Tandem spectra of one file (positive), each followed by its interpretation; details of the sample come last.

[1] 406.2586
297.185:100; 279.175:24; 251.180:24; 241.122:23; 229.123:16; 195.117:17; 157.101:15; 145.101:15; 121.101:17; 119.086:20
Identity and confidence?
C23H36NO5+; most likely C23H32O5 as [M+NH4]+. No structure assigned. (p = 0.98). Eluted at 606 s.
Fragment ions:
- 297.185 = C20H25O2+ (loss of C3H11NO3)
- 279.175 = C20H23O+ (loss of C3H13NO4)
- 229.123 = C15H17O2+ (loss of C8H19NO3)
- 195.117 = C15H15+
- 157.101 = C12H13+
- 121.101 = C9H13+
- 119.086 = C9H11+

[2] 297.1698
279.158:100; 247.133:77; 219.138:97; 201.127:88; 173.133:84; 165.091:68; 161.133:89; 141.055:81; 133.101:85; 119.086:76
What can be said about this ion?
Level 3: C16H24O5 | [M+H]+ | COC(=O)C1=CC(O)C23OOC1CC2(C)CCC3C(C)C or isomer The spectrum does not separate it from COC(=O)C1=CC(O)C23OC1CC2(C)CCC(C(C)C)O3. Eluted at 458 s.
Fragment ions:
- 279.158 = C16H23O4+ (loss of H2O)
- 247.133 = C15H19O3+ (loss of CH6O2)
- 219.138 = C14H19O2+ (loss of C2H6O3)
- 201.127 = C14H17O+ (loss of C2H8O4)
- 173.133 = C13H17+ (loss of C3H8O5)
- 161.133 = C12H17+ (loss of C4H8O5)
- 119.086 = C9H11+ (loss of C7H14O5)

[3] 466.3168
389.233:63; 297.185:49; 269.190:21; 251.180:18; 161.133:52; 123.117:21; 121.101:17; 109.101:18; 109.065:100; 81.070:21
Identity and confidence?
C26H44NO6+; most likely C26H40O6 as [M+NH4]+. No structure assigned. (p = 0.94). Eluted at 651 s.
Fragment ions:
- 389.233 = C23H33O5+ (loss of C3H11NO)
- 251.180 = C19H23+
- 161.133 = C12H17+
- 123.117 = C9H15+
- 121.101 = C9H13+
- 109.101 = C8H13+
- 109.065 = C7H9O+
- 81.070 = C6H9+

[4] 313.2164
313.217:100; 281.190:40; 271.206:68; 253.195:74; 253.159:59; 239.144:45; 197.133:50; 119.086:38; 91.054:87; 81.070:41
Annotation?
Ion formula C21H29O2+; adduct and structure open. (p = 1.00). Eluted at 635 s.
Fragment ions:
- 313.217 = precursor
- 281.190 = C20H25O+ (loss of CH4O)
- 271.206 = C19H27O+ (loss of C2H2O)
- 253.195 = C19H25+ (loss of C2H4O2)
- 253.159 = C18H21O+ (loss of C3H8O)
- 239.144 = C17H19O+ (loss of C4H10O)
- 197.133 = C15H17+ (loss of C6H12O2)
- 119.086 = C9H11+ (loss of C12H18O2)
- 91.054 = C7H7+
- 81.070 = C6H9+

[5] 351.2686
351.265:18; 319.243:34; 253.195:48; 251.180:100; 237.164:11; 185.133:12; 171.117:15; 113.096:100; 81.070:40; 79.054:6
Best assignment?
The ion is best explained as C25H35O+. Eluted at 777 s.
Fragment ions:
- 351.265 = precursor
- 319.243 = C24H31+ (loss of CH4O)
- 253.195 = C19H25+ (loss of C6H10O)
- 251.180 = C19H23+ (loss of C6H12O)
- 237.164 = C18H21+ (loss of C7H14O)
- 185.133 = C14H17+ (loss of C11H18O)
- 171.117 = C13H15+ (loss of C12H20O)
- 113.096 = C7H13O+
- 81.070 = C6H9+
- 79.054 = C6H7+

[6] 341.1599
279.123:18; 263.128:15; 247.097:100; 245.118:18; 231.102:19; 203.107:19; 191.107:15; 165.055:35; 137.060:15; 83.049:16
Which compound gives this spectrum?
C17H25O7+; most likely C17H24O7 as [M+H]+. No structure assigned. (p = 0.97). Eluted at 395 s.
Fragment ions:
- 279.123 = C15H19O5+ (loss of C2H6O2)
- 263.128 = C15H19O4+ (loss of C2H6O3)
- 247.097 = C14H15O4+ (loss of C3H10O3)
- 245.118 = C15H17O3+ (loss of C2H8O4)
- 231.102 = C14H15O3+ (loss of C3H10O4)
- 203.107 = C13H15O2+ (loss of C4H10O5)
- 191.107 = C12H15O2+ (loss of C5H10O5)
- 165.055 = C9H9O3+ (loss of C8H16O4)
- 137.060 = C8H9O2+
- 83.049 = C5H7O+

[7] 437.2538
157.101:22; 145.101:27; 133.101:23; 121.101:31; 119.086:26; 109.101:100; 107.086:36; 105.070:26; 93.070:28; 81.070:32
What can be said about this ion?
C24H37O7+; most likely C24H36O7 as [M+H]+. No structure assigned. (p = 0.96). Eluted at 433 s.
Fragment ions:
- 157.101 = C12H13+
- 121.101 = C9H13+
- 119.086 = C9H11+
- 109.101 = C8H13+
- 107.086 = C8H11+
- 105.070 = C8H9+
- 93.070 = C7H9+
- 81.070 = C6H9+

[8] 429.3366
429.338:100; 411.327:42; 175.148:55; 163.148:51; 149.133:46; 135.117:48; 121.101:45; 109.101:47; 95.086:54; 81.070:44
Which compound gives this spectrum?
Ion formula C28H45O3+; adduct and structure open. (p = 0.99). Eluted at 662 s.
Fragment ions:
- 429.338 = precursor
- 411.327 = C28H43O2+ (loss of H2O)
- 175.148 = C13H19+
- 163.148 = C12H19+
- 149.133 = C11H17+
- 135.117 = C10H15+
- 121.101 = C9H13+
- 109.101 = C8H13+
- 95.086 = C7H11+
- 81.070 = C6H9+

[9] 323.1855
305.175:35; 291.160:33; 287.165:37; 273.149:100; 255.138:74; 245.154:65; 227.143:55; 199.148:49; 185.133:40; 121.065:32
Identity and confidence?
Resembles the [M+H]+ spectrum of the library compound (COC(=O)C1=CC(O)C23OOC1CC2(C)CCC3C(C)C, m/z 297.1697); the precursor differs by +C2H2. 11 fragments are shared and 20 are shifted. Formula C18H26O5, [M+H]+. The link is tentative. Eluted at 558 s.
Fragment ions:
- 305.175 = C18H25O4+ (loss of H2O)
- 291.160 = C17H23O4+ (loss of CH4O)
- 273.149 = C17H21O3+ (loss of CH6O2)
- 255.138 = C17H19O2+ (loss of CH8O3)
- 245.154 = C16H21O2+ (loss of C2H6O3)
- 227.143 = C16H19O+ (loss of C2H8O4)
- 199.148 = C15H19+ (loss of C3H8O5)
- 185.133 = C14H17+ (loss of C4H10O5)
- 121.065 = C8H9O+

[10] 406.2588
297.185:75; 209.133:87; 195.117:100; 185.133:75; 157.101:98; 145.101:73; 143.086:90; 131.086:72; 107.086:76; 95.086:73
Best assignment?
Ion formula C23H36NO5+; adduct and structure open. (p = 1.00). Eluted at 562 s.
Fragment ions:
- 297.185 = C20H25O2+ (loss of C3H11NO3)
- 209.133 = C16H17+ (loss of C7H19NO5)
- 195.117 = C15H15+
- 185.133 = C14H17+
- 157.101 = C12H13+
- 143.086 = C11H11+
- 131.086 = C10H11+
- 107.086 = C8H11+
- 95.086 = C7H11+

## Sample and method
Source given for the study: environmental samples
Instrument: Q Exactive
Study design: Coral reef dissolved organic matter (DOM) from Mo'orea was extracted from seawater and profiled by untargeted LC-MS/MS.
Method: Q Exactive LC-MS/MS, PPL extract
Material: seawater DOM (PPL extract)
Setting: coral reef, Mo'orea
Study: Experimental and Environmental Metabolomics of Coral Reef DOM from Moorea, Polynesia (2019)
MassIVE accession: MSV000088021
